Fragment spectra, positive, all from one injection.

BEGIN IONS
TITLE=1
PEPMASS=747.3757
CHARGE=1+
70.0645 243 C4H8N+
86.0957 223 C5H12N+
116.0711 190 C5H10NO2+
136.0750 90 C8H10NO+
233.1277 999 C13H17N2O2+
234.1310 264
261.1229 318 C14H17N2O3+
262.1263 94
279.1319 87 C14H19N2O4+
376.1862 804 C19H26N3O5+
377.1921 122
469.2403 102
489.2694 76 C25H37N4O6+
604.3134 192
632.3060 843 C34H42N5O7+
633.3090 349
634.3109 73
747.3698 658 C39H51N6O9+ precursor
END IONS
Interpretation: C39H51N6O9+; most likely C39H50N6O9 as [M+H]+. No structure assigned. Likely class: Polypeptides. Eluted at 4.2 min.
Ranked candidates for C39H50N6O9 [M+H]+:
CC(C)CC(NC(=O)C(Cc1ccccc1)NC(=O)C1CCC(=O)N1)C(=O)N1CCCC1C(=O)NC(Cc1ccc(O)cc1)C(=O)N1CCCC1C(=O)O (in silico), p=0.16
not listed, p=0.84

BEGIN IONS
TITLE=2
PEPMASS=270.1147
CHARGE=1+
72.0459 63
91.0542 101 C7H7+
94.0726 88
110.0726 63
115.0545 141 C9H7+
124.0155 65
141.0697 97 C11H9+
147.0446 63 C9H7O2+
165.0694 253 C13H9+
167.0759 107
180.0803 318 C13H10N+ (C3H6O3 lost)
181.0848 94
182.0960 999 C13H12N+ (C3H4O3 lost)
183.1003 265
185.0740 67
210.0905 237 C14H12NO+ (C2H4O2 lost)
242.1180 206 C15H16NO2+ (CO lost)
243.1189 70
END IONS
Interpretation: C16H16NO3+; most likely C16H15NO3 as [M+H]+. No structure assigned. Eluted at 4.6 min.

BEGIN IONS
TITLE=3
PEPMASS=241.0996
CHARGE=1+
55.9343 59
106.0487 59
115.9802 89
118.0688 69
130.9657 101
140.0497 644 C10H6N+
148.9788 62
167.0608 380 C11H7N2+ (C3H6O2 lost)
168.0612 123
169.0758 332 C11H9N2+ (C3H4O2 lost)
185.0711 282 C11H9N2O+ (C3H4O lost)
193.0747 187 C13H9N2+ (CH4O2 lost)
211.0874 999 C13H11N2O+ (CH2O lost)
212.0921 98
213.0659 115 C12H9N2O2+ (C2H4 lost)
223.0858 399 C14H11N2O+ (H2O lost)
224.0862 62
241.0958 187 C14H13N2O2+ precursor
END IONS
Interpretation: C14H13N2O2+; most likely C14H12N2O2 as [M+H]+. No structure assigned. Eluted at 4.9 min.
Ranked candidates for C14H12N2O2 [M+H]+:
3-hydroxy-1-(9H-pyrido[3,4-b]indol-1-yl)propan-1-one, O=C(CCO)c1nccc2c1[nH]c1ccccc12 (in silico), p=0.19
not listed, p=0.81

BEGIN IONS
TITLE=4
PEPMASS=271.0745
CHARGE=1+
82.0638 93
105.0439 110 C6H5N2+
128.0480 102 C9H6N+
140.0494 469 C10H6N+
141.0533 105
155.0628 121
165.0449 91
167.0597 683 C11H7N2+
169.0730 144
185.0729 156
186.0731 109
195.0531 223
223.0867 89
225.0652 356 C13H9N2O2+ (CH2O2 lost)
226.0708 89
243.0769 999 C13H11N2O3+ (CO lost)
244.0786 356
253.0614 132 C14H9N2O3+ (H2O lost)
END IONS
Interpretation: C14H11N2O4+; most likely C14H10N2O4 as [M+H]+. No structure assigned. Likely class: Harmala alkaloids. Eluted at 5.0 min.

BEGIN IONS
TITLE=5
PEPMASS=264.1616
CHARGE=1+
71.0863 42 C5H11+
92.0575 35
93.0697 64 C7H9+
99.0804 40 C6H11O+
103.0534 151 C8H7+
104.0575 45
105.0445 76
120.0806 999 C8H10N+
121.0837 148
131.0484 68 C9H7O+
148.0389 119 C8H6NO2+
159.1115 49
164.0470 34
166.0860 211 C9H12NO2+ (C6H10O lost)
185.1039 35
190.0656 56
216.0699 54
245.0726 79
END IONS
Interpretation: C15H22NO3+; most likely C15H21NO3 as [M+H]+. No structure assigned. Eluted at 5.3 min.
Ranked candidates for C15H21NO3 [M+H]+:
Phe-C6:0, CCCCCC(=O)NC(Cc1ccccc1)C(=O)O, p=0.21
2-(4-methylpentanoylamino)-3-phenylpropanoic acid, CC(C)CCC(=O)NC(Cc1ccccc1)C(=O)O, p=0.19
not listed, p=0.60

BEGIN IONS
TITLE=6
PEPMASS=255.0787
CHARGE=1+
117.0586 32
127.0555 55
128.0499 83 C9H6N+
140.0500 65 C10H6N+
145.0631 68
153.0536 62
154.0639 626 C11H8N+
155.0624 274
156.0633 36
179.0618 37
181.0754 470 C12H9N2+ (C2H2O3 lost)
182.0794 64
209.0695 283 C13H9N2O+ (CH2O2 lost)
210.0774 37
227.0810 999 C13H11N2O2+ (CO lost)
228.0853 172
237.0677 125
255.0764 239 C14H11N2O3+ precursor
END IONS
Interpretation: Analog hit: 11-Hydroxycanthin-6-one | O=c1cccc2c1c1cc[nH]c3ccc(=O)n2c31 | [M+H]+ | delta +18.0106 | +H2O. (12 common, 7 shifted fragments) Ion formula C14H11N2O3+. Treat the relationship as a lead only. Eluted at 5.3 min.

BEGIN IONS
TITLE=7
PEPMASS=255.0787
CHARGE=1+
117.0570 50
127.0559 87
128.0486 124 C9H6N+
129.0428 46
140.0504 106
145.0651 55 C10H9O+
153.0563 76
154.0649 555 C11H8N+
155.0608 284 C10H7N2+
179.0602 89 C12H7N2+ (C2H4O3 lost)
181.0768 290
182.0797 92
209.0717 191 C13H9N2O+ (CH2O2 lost)
210.0741 61
227.0815 999 C13H11N2O2+ (CO lost)
228.0847 91
237.0650 141 C14H9N2O2+ (H2O lost)
255.0785 241 C14H11N2O3+ precursor
END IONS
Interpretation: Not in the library, but it fragments like 11-Hydroxycanthin-6-one (O=c1cccc2c1c1cc[nH]c3ccc(=O)n2c31) offset by +18.0106 = +H2O. 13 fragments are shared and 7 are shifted. That gives C14H11N2O3+. The scaffold is a hypothesis. Eluted at 5.3 min.

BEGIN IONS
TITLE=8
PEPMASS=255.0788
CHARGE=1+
117.0605 44
127.0542 65 C10H7+
128.0494 112 C9H6N+
129.0420 50
129.0689 56
140.0477 40
145.0647 49 C10H9O+
153.0572 59
154.0647 375 C11H8N+
155.0605 207 C10H7N2+
156.0639 47
181.0761 449 C12H9N2+ (C2H2O3 lost)
182.0800 60
209.0702 278 C13H9N2O+ (CH2O2 lost)
227.0817 999 C13H11N2O2+ (CO lost)
228.0830 172
237.0648 55 C14H9N2O2+ (H2O lost)
255.0777 206 C14H11N2O3+ precursor
END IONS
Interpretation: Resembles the [M+H]+ spectrum of 11-Hydroxycanthin-6-one (O=c1cccc2c1c1cc[nH]c3ccc(=O)n2c31, m/z 237.0659); the precursor differs by +H2O. 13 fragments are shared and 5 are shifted. Ion formula C14H11N2O3+. Treat the relationship as a lead only. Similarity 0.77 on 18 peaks. Eluted at 5.4 min.

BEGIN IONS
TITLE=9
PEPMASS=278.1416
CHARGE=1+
57.0697 246 C4H9+
98.0668 131
103.0533 158 C8H7+
120.0811 760 C8H10N+
121.0866 202
126.0158 131
126.9687 118
149.0227 999 C8H5O3+
159.0421 124
159.9563 121
164.9860 178
166.0869 528 C9H12NO2+
204.0596 135
213.9200 141
228.1288 121
233.0503 165
260.1039 145 C15H16O4+•
275.9218 141
END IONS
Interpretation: C15H20NO4+; most likely C15H19NO4 as [M+H]+. No structure assigned. Eluted at 5.6 min.

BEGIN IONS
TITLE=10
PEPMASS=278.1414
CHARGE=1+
56.9348 67
57.0700 132 C4H9+
85.0646 86 C5H9O+
91.0540 130 C7H7+
100.9699 62
103.0546 317 C8H7+
105.0478 125
120.0809 999 C8H10N+
121.0840 132
137.9710 75
149.0228 329 C8H5O3+
153.0669 63
166.0880 228
173.0518 70
201.0427 65
219.0575 84
232.1300 63
252.0319 60
END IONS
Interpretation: C15H20NO4+; most likely C15H19NO4 as [M+H]+. No structure assigned. Likely class: Carboxylic acids and derivatives. Eluted at 5.7 min.

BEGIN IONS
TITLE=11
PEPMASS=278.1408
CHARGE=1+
57.0696 75 C4H9+
85.0620 51
103.0513 85
105.0419 59
120.0806 999 C8H10N+
121.0362 78
121.0840 75
128.0492 79 C9H6N+
129.0573 51
149.0226 396 C8H5O3+
161.0141 63
166.0833 54
173.0528 77
185.9300 51
195.9009 62
205.0754 82
211.1038 67
227.0944 59
END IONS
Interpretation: C15H20NO4+; most likely C15H19NO4 as [M+H]+. No structure assigned. Eluted at 5.7 min.

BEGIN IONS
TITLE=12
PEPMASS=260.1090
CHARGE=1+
103.0539 56 C8H7+
115.0536 108 C9H7+
117.0577 50 C8H7N+•
130.0642 414 C9H8N+
142.0641 63 C10H8N+
143.0726 321 C10H9N+•
154.0640 131 C11H8N+
155.0761 66
190.0751 39
214.9194 40
215.0808 51
230.0961 303 C17H12N+ (CH2O lost)
231.0975 129
232.1138 270
233.1167 78
243.0996 58
257.0752 39
260.1075 999 C18H14NO+ precursor
END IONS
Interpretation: Ion formula C18H14NO+; adduct and structure open. Eluted at 6.5 min.

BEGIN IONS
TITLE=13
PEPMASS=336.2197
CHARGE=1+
81.0685 48 C6H9+
91.0543 207 C7H7+
95.0870 72
115.0552 51
119.0482 161 C8H7O+
121.0273 61
123.0436 226 C7H7O2+
136.0760 999 C8H10NO+
137.0775 73
147.0431 94 C9H7O2+
165.0558 604 C12H7N+•
166.0589 129
182.0806 615 C9H12NO3+
183.0836 114
193.0240 49
230.9860 57
255.2088 48
307.1020 51
END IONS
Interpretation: Tentative: C10:0 N-Acyl Tyrosine (C19H29NO4, [M+H]+), CCCCCCCCCC(=O)NC(Cc1ccc(O)cc1)C(=O)O, or a close isomer. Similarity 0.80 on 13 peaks. Eluted at 6.7 min.

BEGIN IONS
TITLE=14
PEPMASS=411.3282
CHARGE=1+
69.0706 206 C5H9+
86.0968 75
119.0843 79 C9H11+
130.0739 111
145.1009 163 C11H13+
158.0732 143 C11H10O+•
167.0584 92
173.0951 999 C12H13O+
174.0984 120
175.1111 95 C12H15O+
185.0707 95
187.1084 80
191.1061 701 C12H15O2+
266.1281 122
367.3331 82 C27H43+ (CO2 lost)
377.3279 77
393.3115 209 C28H41O+ (H2O lost)
411.3253 495 C28H43O2+ precursor
END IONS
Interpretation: Ion formula C28H43O2+; adduct and structure open. Likely class: Steroids and steroid derivatives. Eluted at 7.1 min.
Ranked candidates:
Ergosterol peroxide, CC(C)C(C)C=CC(C)C1CCC2C1(C)CCC1C23C=CC2(CC(O)CCC12C)OO3 as [M+H-H2O]+, p=0.30
(6alpha,22E)-6-Hydroxy-4,7,22-ergostatrien-3-one, CC(C)C(C)C=CC(C)C1CCC2C3=CC(O)C4=CC(=O)CCC4(C)C3CCC21C as [M+H]+, p=0.10
not listed, p=0.60

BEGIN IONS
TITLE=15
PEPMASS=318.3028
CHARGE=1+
57.0686 40 C4H9+
70.0647 27 C4H8N+
82.9433 13
88.0731 35
91.0555 21
99.1171 13 C7H15+
120.0417 13
136.0606 13
175.1445 16
219.0381 18
242.0830 39
256.2627 275 C16H34NO+ (C2H6O2 lost)
257.2648 46
265.1175 13
271.0880 13
289.1042 16
300.2897 27 C18H38NO2+ (H2O lost)
318.2997 999 C18H40NO3+ precursor
END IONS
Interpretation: Ion formula C18H40NO3+; adduct and structure open. Eluted at 7.2 min.

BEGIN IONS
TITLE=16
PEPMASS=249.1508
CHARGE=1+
45.0334 189 C2H5O+
79.0532 200 C6H7+
87.0441 467 C4H7O2+
91.0543 491 C7H7+
93.0701 255 C7H9+
105.0691 382 C8H9+
107.0858 267 C8H11+
115.0387 999 C5H7O3+
117.0685 302 C9H9+
119.0853 949 C9H11+
120.0889 237
135.1173 168 C10H15+
142.0757 113
157.1011 377 C12H13+ (C3H8O3 lost)
161.0944 168
171.1160 122 C13H15+ (C2H6O3 lost)
185.1322 139 C14H17+ (CH2O2 + H2O lost)
231.1385 167 C15H19O2+ (H2O lost)
END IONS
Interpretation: Ion formula C15H21O3+; adduct and structure open. Eluted at 7.2 min.

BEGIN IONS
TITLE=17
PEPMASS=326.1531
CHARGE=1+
97.1019 51 C7H13+
107.0867 57
125.0934 45
140.0486 189 C10H6N+
146.0577 46
167.0594 999 C11H7N2+
168.0637 305
185.0700 410 C11H9N2O+
186.0738 79
194.0742 63
207.1735 85
213.0650 147 C12H9N2O2+
249.1520 52
280.1436 935 C17H18N3O+ (CH2O2 lost)
281.1470 177
282.1538 52
303.2911 45
326.1493 489 C18H20N3O3+ precursor
END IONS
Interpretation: C18H20N3O3+; most likely C18H19N3O3 as [M+H]+. No structure assigned. Eluted at 7.3 min.
Ranked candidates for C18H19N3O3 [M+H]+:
CCC(C)C(NC(=O)c1cc2c(cn1)[nH]c1ccccc12)C(=O)O, p=0.12
CCC(C)C(NC(=O)c1nccc2c1[nH]c1ccccc12)C(=O)O (in silico), p=0.09
CC(C)CC(NC(=O)c1cc2c(cn1)[nH]c1ccccc12)C(=O)O, p=0.05
not listed, p=0.74

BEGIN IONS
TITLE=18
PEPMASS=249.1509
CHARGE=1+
79.0541 188 C6H7+
87.0434 602 C4H7O2+
91.0545 504 C7H7+
93.0703 181 C7H9+
105.0691 218 C8H9+
107.0864 187
115.0387 970 C5H7O3+
117.0683 173
119.0849 999 C9H11+
125.0589 92 C7H9O2+
128.0631 169
133.1020 138
135.1159 106 C10H15+
142.0752 167
157.1016 225 C12H13+ (C3H8O3 lost)
161.0967 319
185.1327 150 C14H17+ (CH2O2 + H2O lost)
203.1444 107
END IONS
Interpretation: Ion formula C15H21O3+; adduct and structure open. Eluted at 7.4 min.

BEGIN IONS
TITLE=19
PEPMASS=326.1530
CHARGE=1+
97.1028 36
119.0892 36
140.0485 263 C10H6N+
144.0614 23
167.0598 999 C11H7N2+
168.0644 114
169.0736 35
185.0704 476 C11H9N2O+
186.0756 83
187.0806 23
195.0535 29
212.0824 28
213.0673 85
214.0716 32
254.0493 23
280.1451 916 C17H18N3O+ (CH2O2 lost)
281.1458 219
326.1504 289 C18H20N3O3+ precursor
END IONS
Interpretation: C18H20N3O3+; most likely C18H19N3O3 as [M+H]+. No structure assigned. Eluted at 7.4 min.
Ranked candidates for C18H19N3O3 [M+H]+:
CCC(C)C(NC(=O)c1cc2c(cn1)[nH]c1ccccc12)C(=O)O, p=0.12
CCC(C)C(NC(=O)c1nccc2c1[nH]c1ccccc12)C(=O)O (in silico), p=0.09
CC(C)CC(NC(=O)c1cc2c(cn1)[nH]c1ccccc12)C(=O)O, p=0.05
not listed, p=0.74

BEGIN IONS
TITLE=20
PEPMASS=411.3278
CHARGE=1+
69.0694 108 C5H9+
83.0818 96
117.0696 118 C9H9+
119.0873 109
145.0995 263
147.0804 126 C10H11O+
158.0703 157
173.0951 940 C12H13O+
174.1007 108
175.1112 263 C12H15O+
187.1115 105 C13H15O+
189.1228 99
191.1066 999 C12H15O2+
192.1094 372
231.1398 117
393.3140 515 C28H41O+ (H2O lost)
394.3182 175
411.3246 568 C28H43O2+ precursor
END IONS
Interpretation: Ion formula C28H43O2+; adduct and structure open. Likely class: Steroids and steroid derivatives. Eluted at 7.5 min.

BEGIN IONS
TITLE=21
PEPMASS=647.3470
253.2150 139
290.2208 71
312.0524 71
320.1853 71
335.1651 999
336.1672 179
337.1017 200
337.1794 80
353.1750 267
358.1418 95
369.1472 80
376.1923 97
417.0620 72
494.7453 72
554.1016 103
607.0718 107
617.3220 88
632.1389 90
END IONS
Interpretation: No annotation. Eluted at 7.5 min.

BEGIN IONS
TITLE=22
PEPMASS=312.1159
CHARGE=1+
57.0702 85
81.0686 76
91.0529 118 C7H7+
97.1025 215
105.0335 101 C7H5O+
111.0793 98
137.0994 80
140.0489 583 C10H6N+
149.0597 256
167.0601 999 C11H7N2+
168.0643 83
185.0708 796 C11H9N2O+
186.0747 162
195.0514 102
207.1747 178
209.1144 82
213.0661 466
312.1125 580 C20H14N3O+ precursor
END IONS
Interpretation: C20H14N3O+; most likely C20H13N3O as [M+H]+. No structure assigned. Eluted at 7.7 min.
Ranked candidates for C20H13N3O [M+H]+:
(1H-Indol-3-yl)(9H-pyrido[3,4-b]indol-1-yl)methanone, O=C(c1c[nH]c2ccccc12)c1nccc2c1[nH]c1ccccc12, p=0.18
not listed, p=0.82

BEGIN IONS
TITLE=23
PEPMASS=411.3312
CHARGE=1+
69.0696 200 C5H9+
83.0838 97
107.0850 91 C8H11+
119.0857 89 C9H11+
145.1028 89
147.0794 104 C10H11O+
158.0715 163 C11H10O+•
161.0968 92
171.1187 87
173.0959 959 C12H13O+
174.0980 163
175.1116 191 C12H15O+
191.1064 824 C12H15O2+
215.1434 164 C15H19O+
371.1640 100
393.3134 638 C28H41O+ (H2O lost)
394.3164 236
411.3255 999 C28H43O2+ precursor
END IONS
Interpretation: C28H43O2+; most likely C28H42O2 as [M+H]+. No structure assigned. Eluted at 7.7 min.
Ranked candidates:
C=C(CCC(C)C1CCC2C3=C(CCC21C)C1(C)CCC(O)CC1=CC3=O)C(C)C as [M+H]+ (in silico), p=0.18
Ergosterol peroxide, CC(C)C(C)C=CC(C)C1CCC2C1(C)CCC1C23C=CC2(CC(O)CCC12C)OO3 as [M+H-H2O]+, p=0.13
not listed, p=0.69

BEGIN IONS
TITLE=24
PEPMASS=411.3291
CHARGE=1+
69.0705 180 C5H9+
117.0688 115 C9H9+
145.0993 171
147.0825 160
155.0873 95
158.0718 243 C11H10O+•
173.0960 812 C12H13O+
174.0991 95
175.1111 291 C12H15O+
191.1066 994 C12H15O2+
192.1136 107 C12H16O2+•
215.1410 143 C15H19O+
241.1594 108 C17H21O+
269.1891 98 C19H25O+
371.1606 143
393.3144 679 C28H41O+ (H2O lost)
394.3171 275
411.3258 999 C28H43O2+ precursor
END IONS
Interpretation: Ion formula C28H43O2+; adduct and structure open. Likely class: Steroids and steroid derivatives. Eluted at 7.8 min.

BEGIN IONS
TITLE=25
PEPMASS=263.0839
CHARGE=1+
55.0544 51
81.0716 36
113.0378 32
115.0541 35
119.0848 49
140.0490 999 C10H6N+
141.0509 106
159.1212 33
161.1329 36
166.0535 93
167.0597 945 C11H7N2+ (C5H4O2 lost)
168.0631 155
185.0694 815
186.0703 69
195.0531 128
213.0648 331 C12H9N2O2+ (C4H2 lost)
214.0696 55
263.0805 218 C16H11N2O2+ precursor
END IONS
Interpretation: C16H11N2O2+; most likely C16H10N2O2 as [M+H]+. No structure assigned. Eluted at 8.0 min.
Ranked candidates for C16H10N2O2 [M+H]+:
furan-2-yl(9H-pyrido[3,4-b]indol-1-yl)methanone, O=C(c1ccco1)c1nccc2c1[nH]c1ccccc12, p=0.49
not listed, p=0.51

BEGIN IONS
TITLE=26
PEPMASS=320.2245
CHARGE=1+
69.0693 26
71.0863 35
81.0707 22
95.0838 20
103.0542 103 C8H7+
120.0808 999 C8H10N+ phenylalanine immonium
121.0833 116
131.0472 21
131.0841 26
155.1423 55 C10H19O+
166.0863 457 C9H12NO2+
167.0884 68
END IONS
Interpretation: Phe-C10:0, C19H29NO3, [M+H]+, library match (level 2). SMILES CCCCCCCCCC(=O)NC(Cc1ccccc1)C(=O)O. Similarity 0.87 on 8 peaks. Eluted at 8.2 min.

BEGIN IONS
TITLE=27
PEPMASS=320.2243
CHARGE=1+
67.0544 39
91.0518 43
95.0834 40
96.0518 21
103.0544 106 C8H7+
107.0473 26
120.0806 999 C8H10N+
121.0850 114
131.0491 71 C9H7O+
139.1458 27
141.9558 22
142.1334 26
149.0585 30 C9H9O2+
159.0062 25
164.9202 22
166.0856 594 C9H12NO2+
167.0897 73
207.1360 23
END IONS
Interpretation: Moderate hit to Phe-C10:0, O=C(O)C(Cc1ccccc1)NC(=O)CCCCCCCCC; C19H29NO3 as [M+H]+. The formula is firmer than the structure. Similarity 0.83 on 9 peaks. Eluted at 8.3 min.

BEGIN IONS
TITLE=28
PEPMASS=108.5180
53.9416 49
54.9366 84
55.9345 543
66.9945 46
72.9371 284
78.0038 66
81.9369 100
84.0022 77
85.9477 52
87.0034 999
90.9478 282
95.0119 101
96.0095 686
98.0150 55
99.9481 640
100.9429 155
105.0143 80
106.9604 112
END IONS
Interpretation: Unknown. Eluted at 8.4 min.

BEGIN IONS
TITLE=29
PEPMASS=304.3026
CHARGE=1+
58.0649 74 C3H8N+
91.0540 607 C7H7+
92.0571 32
149.0226 17
212.2371 281 C14H30N+ (C7H8 lost)
213.2396 41
304.2999 999 C21H38N+ precursor
END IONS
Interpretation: [M]+ of C21H38N: Benzododecinium, CCCCCCCCCCCC[N+](C)(C)Cc1ccccc1, or an isomer much like it. Likely class: Benzene and substituted derivatives. Eluted at 9.9 min.
Ranked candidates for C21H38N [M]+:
Benzododecinium, CCCCCCCCCCCC[N+](C)(C)Cc1ccccc1, p=0.96
not listed, p=0.04

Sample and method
MS platform: Xevo G2 Q-Tof
Study design: Saprobic Stachybotrys fungi isolated from semi-arid regions of Brazil were cultured with different additives, likely to induce spirolactam/spirolactone metabolites. Each treatment has a matching blank (medium) sample.
Run type: medium control
Treatment: alanine
Data set: Stachybotrys at
